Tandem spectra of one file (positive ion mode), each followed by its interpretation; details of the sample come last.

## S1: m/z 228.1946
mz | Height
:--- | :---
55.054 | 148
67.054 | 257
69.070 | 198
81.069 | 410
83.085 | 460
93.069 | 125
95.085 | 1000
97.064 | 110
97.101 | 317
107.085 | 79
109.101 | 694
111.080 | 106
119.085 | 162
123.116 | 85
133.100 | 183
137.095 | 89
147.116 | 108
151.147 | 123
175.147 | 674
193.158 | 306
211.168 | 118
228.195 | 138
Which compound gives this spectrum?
Composition C13H26NO2+; not identified further. Class: Fatty Acyls. (p = 1.00). RT = 11.0 min.
Fragment ions: 55.054: C4H7+ loss of C9H19NO2; 67.054: C5H7+ loss of C8H19NO2; 69.070: C5H9+ loss of C8H17NO2; 81.069: C6H9+ loss of C7H17NO2; 83.085: C6H11+ loss of C7H15NO2; 93.069: C7H9+ loss of C6H17NO2; 95.085: C7H11+ loss of C6H15NO2; 97.064: C6H9O+ loss of C7H17NO; 97.101: C7H13+ loss of C6H13NO2; 107.085: C8H11+ loss of C5H15NO2; 109.101: C8H13+ loss of C5H13NO2; 111.080: C7H11O+ loss of C6H15NO; 119.085: C9H11+ loss of C4H15NO2; 123.116: C9H15+ loss of C4H11NO2; 133.100: C10H13+ loss of C3H13NO2; 147.116: C11H15+ loss of C2H11NO2; 151.147: C11H19+ loss of C2H7NO2; 175.147: C13H19+ loss of 2 H2O + NH3; 193.158: C13H21O+ loss of H2O + NH3; 211.168: C13H23O2+ loss of NH3; 228.195: C13H26NO2+ (precursor)

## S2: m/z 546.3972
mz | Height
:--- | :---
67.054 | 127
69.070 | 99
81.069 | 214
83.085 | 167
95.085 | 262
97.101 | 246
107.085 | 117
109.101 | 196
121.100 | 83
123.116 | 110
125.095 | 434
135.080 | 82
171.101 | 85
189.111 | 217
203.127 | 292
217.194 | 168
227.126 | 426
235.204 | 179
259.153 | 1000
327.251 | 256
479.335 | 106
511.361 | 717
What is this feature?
Likely formula C29H52O8 ([M+NH4]+, ion C29H56NO8+). (p = 1.00). RT = 11.0 min.
Fragment ions: 67.054: C5H7+; 69.070: C5H9+; 81.069: C6H9+; 83.085: C6H11+; 95.085: C7H11+; 97.101: C7H13+; 107.085: C8H11+; 109.101: C8H13+; 121.100: C9H13+; 123.116: C9H15+; 125.095: C8H13O+; 135.080: C9H11O+; 171.101: C9H15O3+; 189.111: C9H17O4+; 203.127: C10H19O4+; 217.194: C16H25+; 227.126: C12H19O4+; 235.204: C16H27O+; 259.153: C13H23O5+; 327.251: C19H35O4+; 479.335: C28H47O6+ loss of CH9NO2; 511.361: C29H51O7+ loss of H2O + NH3

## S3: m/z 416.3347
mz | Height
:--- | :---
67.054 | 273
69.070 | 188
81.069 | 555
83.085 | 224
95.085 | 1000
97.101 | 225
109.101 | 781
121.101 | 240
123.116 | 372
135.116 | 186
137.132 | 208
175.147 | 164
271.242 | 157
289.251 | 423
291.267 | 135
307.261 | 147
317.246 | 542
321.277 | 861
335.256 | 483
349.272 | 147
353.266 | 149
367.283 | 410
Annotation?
Likely formula C23H42O5 ([M+NH4]+, ion C23H46NO5+). (p = 0.99). RT = 11.0 min.
Fragment ions: 67.054: C5H7+; 69.070: C5H9+; 81.069: C6H9+; 83.085: C6H11+; 95.085: C7H11+; 97.101: C7H13+; 109.101: C8H13+; 121.101: C9H13+; 123.116: C9H15+; 135.116: C10H15+; 137.132: C10H17+; 175.147: C13H19+; 289.251: C20H33O+ loss of C3H13NO4; 291.267: C20H35O+ loss of C3H11NO4; 307.261: C20H35O2+ loss of C3H11NO3; 317.246: C21H33O2+ loss of C2H13NO3; 321.277: C21H37O2+ loss of C2H9NO3; 335.256: C21H35O3+ loss of C2H11NO2; 349.272: C22H37O3+ loss of CH9NO2; 353.266: C21H37O4+ loss of C2H9NO; 367.283: C22H39O4+ loss of CH7NO

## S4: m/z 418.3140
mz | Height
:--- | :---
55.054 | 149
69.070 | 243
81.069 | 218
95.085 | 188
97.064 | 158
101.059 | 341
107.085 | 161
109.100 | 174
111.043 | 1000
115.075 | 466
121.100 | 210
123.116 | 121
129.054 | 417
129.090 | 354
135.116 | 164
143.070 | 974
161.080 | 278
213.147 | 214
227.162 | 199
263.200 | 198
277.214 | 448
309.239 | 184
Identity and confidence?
Likely formula C22H40O6 ([M+NH4]+, ion C22H44NO6+). Class: Fatty Acyls. (p = 1.00). RT = 11.0 min.
Fragment ions: 55.054: C4H7+; 69.070: C5H9+; 81.069: C6H9+; 95.085: C7H11+; 97.064: C6H9O+; 101.059: C5H9O2+; 107.085: C8H11+; 109.100: C8H13+; 111.043: C6H7O2+; 115.075: C6H11O2+; 121.100: C9H13+; 123.116: C9H15+; 129.054: C6H9O3+; 129.090: C7H13O2+; 135.116: C10H15+; 143.070: C7H11O3+; 161.080: C7H13O4+; 213.147: C12H21O3+; 227.162: C13H23O3+ loss of C9H21NO3

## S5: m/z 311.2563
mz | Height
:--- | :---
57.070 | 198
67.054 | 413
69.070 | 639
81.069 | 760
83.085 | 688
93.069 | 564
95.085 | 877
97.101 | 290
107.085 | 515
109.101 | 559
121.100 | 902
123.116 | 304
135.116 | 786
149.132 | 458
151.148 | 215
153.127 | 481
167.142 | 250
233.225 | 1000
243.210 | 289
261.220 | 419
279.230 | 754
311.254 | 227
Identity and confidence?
Composition C19H35O3+; not identified further. (p = 1.00). RT = 11.0 min.
Fragment ions: 57.070: C4H9+; 67.054: C5H7+; 69.070: C5H9+; 81.069: C6H9+; 83.085: C6H11+; 93.069: C7H9+; 95.085: C7H11+; 97.101: C7H13+; 107.085: C8H11+; 109.101: C8H13+; 121.100: C9H13+ loss of C10H22O3; 123.116: C9H15+ loss of C10H20O3; 135.116: C10H15+ loss of C9H20O3; 149.132: C11H17+ loss of C8H18O3; 151.148: C11H19+ loss of C8H16O3; 153.127: C10H17O+ loss of C9H18O2; 167.142: C11H19O+ loss of C8H16O2; 233.225: C17H29+ loss of C2H6O3; 243.210: C18H27+ loss of CH8O3; 261.220: C18H29O+ loss of CH6O2; 279.230: C18H31O2+ loss of CH4O; 311.254: C19H35O3+ (precursor)

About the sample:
Source given for the study: environmental samples
Material: algae extract 45% in marine DOM
Method: laboratory 30
Extract: PPL solid-phase extraction
Project: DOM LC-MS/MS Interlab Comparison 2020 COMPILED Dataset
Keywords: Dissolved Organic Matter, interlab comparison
